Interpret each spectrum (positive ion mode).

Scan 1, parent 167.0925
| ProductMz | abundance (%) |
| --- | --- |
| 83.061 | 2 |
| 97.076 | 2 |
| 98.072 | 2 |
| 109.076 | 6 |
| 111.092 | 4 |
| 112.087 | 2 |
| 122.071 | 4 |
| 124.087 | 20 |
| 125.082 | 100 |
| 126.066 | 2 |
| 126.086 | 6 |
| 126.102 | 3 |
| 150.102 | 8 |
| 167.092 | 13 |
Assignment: Ion C7H11N4O+, likely [M+H]+ of C7H10N4O; structure open. (p = 0.95). RT = 7.2 min.
Structure candidates for C7H10N4O [M+H]+, most likely first: CC(=O)Nc1nc(C)nc(C)n1 (in silico), p=6% | CC(=O)Nc1nnc(C)c(C)n1 (in silico), p=5% | N-[6-(methylamino)pyrimidin-4-yl]acetamide, CNc1cc(NC(C)=O)ncn1, p=4% | something else, p=85%
Peaks: 167.092 precursor | 125.082 C5H9N4+ (loss of C2H2O) | 124.087 C6H10N3+ (loss of HNCO) | 122.071 C6H8N3+ (loss of CH3NO) | 109.076 C6H9N2+ (loss of CH2N2O)

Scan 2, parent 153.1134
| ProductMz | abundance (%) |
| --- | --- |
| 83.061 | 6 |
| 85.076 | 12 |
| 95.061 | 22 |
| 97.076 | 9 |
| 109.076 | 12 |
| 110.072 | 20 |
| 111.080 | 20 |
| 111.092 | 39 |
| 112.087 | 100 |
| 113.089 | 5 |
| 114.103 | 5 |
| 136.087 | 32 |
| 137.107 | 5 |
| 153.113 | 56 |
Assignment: Composition C7H13N4+; not identified further. (p = 1.00). RT = 7.2 min.
Peaks: 153.113 precursor | 136.087 C7H10N3+ (loss of NH3) | 114.103 C5H12N3+ (loss of C2HN) | 112.087 C5H10N3+ (loss of C2H3N) | 111.092 C6H11N2+ (loss of CH2N2) | 110.072 C5H8N3+ (loss of C2H5N) | 109.076 C6H9N2+ (loss of CH4N2) | 97.076 C5H9N2+ (loss of C2H4N2) | 95.061 C5H7N2+ (loss of C2H6N2) | 85.076 C4H9N2+ (loss of C3H4N2) | 83.061 C4H7N2+ (loss of C3H6N2)

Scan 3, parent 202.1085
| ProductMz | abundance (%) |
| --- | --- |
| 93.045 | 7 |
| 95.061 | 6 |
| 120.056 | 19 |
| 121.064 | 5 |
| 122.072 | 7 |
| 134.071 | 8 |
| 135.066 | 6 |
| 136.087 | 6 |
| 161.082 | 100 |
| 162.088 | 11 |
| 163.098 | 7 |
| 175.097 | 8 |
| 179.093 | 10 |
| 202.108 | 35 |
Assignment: Composition C10H12N5+; not identified further. (p = 0.99). RT = 7.2 min.
Peaks: 202.108 precursor | 175.097 C9H11N4+ (loss of HCN) | 163.098 C8H11N4+ (loss of C2HN) | 161.082 C8H9N4+ (loss of C2H3N) | 136.087 C7H10N3+ (loss of C3H2N2) | 135.066 C6H7N4+ (loss of C4H5N) | 134.071 C7H8N3+ (loss of C3H4N2) | 122.072 C6H8N3+ (loss of C4H4N2) | 120.056 C6H6N3+ (loss of C4H6N2) | 95.061 C5H7N2+ | 93.045 C5H5N2+

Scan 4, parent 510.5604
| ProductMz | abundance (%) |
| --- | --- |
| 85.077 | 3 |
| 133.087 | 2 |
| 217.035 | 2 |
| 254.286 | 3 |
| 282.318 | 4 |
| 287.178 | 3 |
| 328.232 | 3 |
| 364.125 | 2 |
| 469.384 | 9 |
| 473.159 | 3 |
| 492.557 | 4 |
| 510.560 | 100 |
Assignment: Unknown. RT = 7.2 min

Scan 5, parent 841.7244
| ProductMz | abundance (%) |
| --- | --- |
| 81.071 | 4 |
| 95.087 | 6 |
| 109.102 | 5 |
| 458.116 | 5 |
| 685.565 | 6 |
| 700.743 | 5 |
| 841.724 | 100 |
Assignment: Unknown. RT = 7.2 min

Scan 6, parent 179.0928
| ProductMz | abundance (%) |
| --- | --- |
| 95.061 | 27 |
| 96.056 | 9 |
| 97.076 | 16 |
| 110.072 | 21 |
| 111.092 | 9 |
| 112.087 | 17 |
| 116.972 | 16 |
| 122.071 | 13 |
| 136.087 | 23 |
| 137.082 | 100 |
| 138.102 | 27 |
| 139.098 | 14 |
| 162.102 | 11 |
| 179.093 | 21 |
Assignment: Composition C8H11N4O+; not identified further. (p = 0.96). RT = 7.2 min.
Peaks: 179.093 precursor | 137.082 C6H9N4+ (loss of C2H2O) | 136.087 C7H10N3+ (loss of HNCO) | 122.071 C6H8N3+ (loss of C2H3NO) | 112.087 C5H10N3+ (loss of C3HNO) | 111.092 C6H11N2+ (loss of C2N2O) | 110.072 C5H8N3+ (loss of C3H3NO) | 97.076 C5H9N2+ (loss of C3H2N2O) | 96.056 C4H6N3+ (loss of C4H5NO) | 95.061 C5H7N2+ (loss of C3H4N2O)

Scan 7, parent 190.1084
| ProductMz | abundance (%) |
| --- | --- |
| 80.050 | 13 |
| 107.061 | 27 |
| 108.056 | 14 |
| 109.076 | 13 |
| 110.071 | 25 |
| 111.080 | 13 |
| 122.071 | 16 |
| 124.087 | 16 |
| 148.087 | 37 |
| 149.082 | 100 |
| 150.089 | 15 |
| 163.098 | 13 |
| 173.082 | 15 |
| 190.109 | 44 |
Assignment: Composition C9H12N5+; not identified further. (p = 0.97). RT = 7.2 min.
Peaks: 190.109 precursor | 173.082 C9H9N4+ (loss of NH3) | 163.098 C8H11N4+ (loss of HCN) | 149.082 C7H9N4+ (loss of C2H3N) | 148.087 C8H10N3+ (loss of CH2N2) | 124.087 C6H10N3+ (loss of C3H2N2) | 122.071 C6H8N3+ (loss of C3H4N2) | 110.071 C5H8N3+ (loss of C4H4N2) | 109.076 C6H9N2+ (loss of C3H3N3) | 108.056 C5H6N3+ (loss of C4H6N2) | 107.061 C6H7N2+ (loss of C3H5N3) | 80.050 C5H6N+

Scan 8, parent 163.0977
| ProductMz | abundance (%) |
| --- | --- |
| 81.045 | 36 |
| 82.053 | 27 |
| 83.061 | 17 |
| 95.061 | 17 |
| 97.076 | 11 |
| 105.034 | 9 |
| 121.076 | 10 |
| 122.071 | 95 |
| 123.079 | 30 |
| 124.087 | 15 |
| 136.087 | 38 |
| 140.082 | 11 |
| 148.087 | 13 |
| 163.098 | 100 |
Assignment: Composition C8H11N4+; not identified further. (p = 1.00). RT = 7.2 min.
Peaks: 163.098 precursor | 136.087 C7H10N3+ (loss of HCN) | 124.087 C6H10N3+ (loss of C2HN) | 123.079 C6H9N3+• | 122.071 C6H8N3+ (loss of C2H3N) | 121.076 C7H9N2+ (loss of CH2N2) | 97.076 C5H9N2+ (loss of C3H2N2) | 95.061 C5H7N2+ (loss of C3H4N2) | 83.061 C4H7N2+ (loss of C4H4N2) | 81.045 C4H5N2+ (loss of C4H6N2)

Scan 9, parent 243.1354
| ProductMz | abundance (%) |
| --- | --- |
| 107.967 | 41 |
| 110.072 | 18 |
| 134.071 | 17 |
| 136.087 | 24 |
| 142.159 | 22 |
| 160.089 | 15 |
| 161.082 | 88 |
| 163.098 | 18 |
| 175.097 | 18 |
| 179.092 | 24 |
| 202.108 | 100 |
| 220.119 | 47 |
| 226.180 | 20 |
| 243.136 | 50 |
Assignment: Composition C12H15N6+; not identified further. Another ion of the same compound would help confirm this. (p = 0.97). RT = 7.2 min.
Peaks: 243.136 precursor | 202.108 C10H12N5+ (loss of C2H3N) | 175.097 C9H11N4+ (loss of C3H4N2) | 163.098 C8H11N4+ (loss of C4H4N2) | 161.082 C8H9N4+ (loss of C4H6N2) | 136.087 C7H10N3+ | 134.071 C7H8N3+ | 110.072 C5H8N3+

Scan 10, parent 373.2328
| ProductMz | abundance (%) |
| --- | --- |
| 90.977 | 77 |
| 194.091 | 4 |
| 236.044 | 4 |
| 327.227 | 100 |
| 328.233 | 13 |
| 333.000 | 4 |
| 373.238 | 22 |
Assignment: Unknown. RT = 7.2 min

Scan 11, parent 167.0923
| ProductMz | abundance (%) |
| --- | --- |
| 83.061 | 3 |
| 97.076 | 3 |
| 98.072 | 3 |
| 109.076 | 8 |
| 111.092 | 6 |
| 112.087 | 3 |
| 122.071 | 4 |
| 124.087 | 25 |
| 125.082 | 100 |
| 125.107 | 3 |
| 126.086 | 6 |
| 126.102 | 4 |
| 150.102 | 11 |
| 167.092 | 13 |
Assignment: Ion C7H11N4O+, likely [M+H]+ of C7H10N4O; structure open. Class: Organonitrogen compounds. (p = 0.94). RT = 7.3 min.
Structure candidates for C7H10N4O [M+H]+, most likely first: CC(=O)Nc1nc(C)nc(C)n1 (in silico), p=6% | CC(=O)Nc1nnc(C)c(C)n1 (in silico), p=5% | N-[6-(methylamino)pyrimidin-4-yl]acetamide, CNc1cc(NC(C)=O)ncn1, p=4% | something else, p=85%
Peaks: 167.092 precursor | 125.082 C5H9N4+ (loss of C2H2O) | 124.087 C6H10N3+ (loss of HNCO) | 122.071 C6H8N3+ (loss of CH3NO) | 111.092 C6H11N2+ (loss of CN2O) | 109.076 C6H9N2+ (loss of CH2N2O)

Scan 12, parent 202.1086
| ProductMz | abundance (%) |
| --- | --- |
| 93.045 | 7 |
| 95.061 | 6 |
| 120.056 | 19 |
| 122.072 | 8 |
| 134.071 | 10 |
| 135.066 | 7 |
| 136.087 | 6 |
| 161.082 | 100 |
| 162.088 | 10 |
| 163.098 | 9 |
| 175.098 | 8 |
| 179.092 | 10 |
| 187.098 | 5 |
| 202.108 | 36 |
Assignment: Composition C10H12N5+; not identified further. (p = 0.99). RT = 7.3 min.
Peaks: 202.108 precursor | 175.098 C9H11N4+ (loss of HCN) | 163.098 C8H11N4+ (loss of C2HN) | 161.082 C8H9N4+ (loss of C2H3N) | 136.087 C7H10N3+ (loss of C3H2N2) | 135.066 C6H7N4+ (loss of C4H5N) | 134.071 C7H8N3+ (loss of C3H4N2) | 122.072 C6H8N3+ (loss of C4H4N2) | 120.056 C6H6N3+ (loss of C4H6N2) | 95.061 C5H7N2+ | 93.045 C5H5N2+

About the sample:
Listed for the study as a whole: Homo sapiens, environmental samples
Instrument: Orbitrap (Q-Exactive)
Preparation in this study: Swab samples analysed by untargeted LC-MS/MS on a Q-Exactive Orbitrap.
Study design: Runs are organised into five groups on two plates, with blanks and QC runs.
Sample metadata: material: swab
Repository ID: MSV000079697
